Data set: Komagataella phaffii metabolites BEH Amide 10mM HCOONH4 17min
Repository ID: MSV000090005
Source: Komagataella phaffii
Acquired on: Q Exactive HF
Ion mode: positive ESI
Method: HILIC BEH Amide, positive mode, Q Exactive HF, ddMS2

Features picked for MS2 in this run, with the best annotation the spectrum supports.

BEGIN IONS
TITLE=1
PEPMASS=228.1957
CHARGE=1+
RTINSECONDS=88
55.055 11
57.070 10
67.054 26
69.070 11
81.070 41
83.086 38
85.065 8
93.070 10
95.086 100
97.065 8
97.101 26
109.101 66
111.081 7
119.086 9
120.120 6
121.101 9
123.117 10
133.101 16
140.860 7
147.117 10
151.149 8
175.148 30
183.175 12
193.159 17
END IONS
The ion is C13H26NO2+. Confidence 1.00.
Peak formulas, by exact mass: 55.055: C4H7+ | 57.070: C4H9+ | 67.054: C5H7+ | 69.070: C5H9+ | 81.070: C6H9+ | 83.086: C6H11+ | 85.065: C5H9O+ | 93.070: C7H9+ | 95.086: C7H11+ | 97.065: C6H9O+ | 97.101: C7H13+ | 109.101: C8H13+ | 111.081: C7H11O+ | 119.086: C9H11+ | 121.101: C9H13+ | 123.117: C9H15+ | 133.101: C10H13+ loss of C3H13NO2 | 147.117: C11H15+ loss of C2H11NO2 | 151.149: C11H19+ loss of C2H7NO2 | 175.148: C13H19+ loss of 2 H2O + NH3 | 183.175: C12H23O+ loss of CH3NO | 193.159: C13H21O+ loss of H2O + NH3

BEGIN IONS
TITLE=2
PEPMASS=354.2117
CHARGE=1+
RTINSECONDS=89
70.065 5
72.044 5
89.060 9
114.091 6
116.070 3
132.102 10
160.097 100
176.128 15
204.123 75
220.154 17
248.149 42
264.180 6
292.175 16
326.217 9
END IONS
C15H32NO8+; most likely C15H31NO8 as [M+H]+. No structure assigned. Confidence 0.94.
Peak formulas, by exact mass: 70.065: C4H8N+ | 72.044: C3H6NO+ | 89.060: C4H9O2+ | 114.091: C6H12NO+ | 132.102: C6H14NO2+ | 160.097: C7H14NO3+ | 176.128: C8H18NO3+ | 204.123: C9H18NO4+ | 220.154: C10H22NO4+ | 248.149: C11H22NO5+ | 264.180: C12H26NO5+ loss of C3H6O3 | 292.175: C13H26NO6+ loss of C2H6O2 | 326.217: C14H32NO7+ loss of CO

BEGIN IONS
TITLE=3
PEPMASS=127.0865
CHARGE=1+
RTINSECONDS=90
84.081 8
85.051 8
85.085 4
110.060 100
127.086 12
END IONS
The ion is C6H11N2O+. Confidence 0.98.
Peak formulas, by exact mass: 84.081: C5H10N+ loss of HNCO | 110.060: C6H8NO+ loss of NH3 | 127.086: C6H11N2O+ precursor
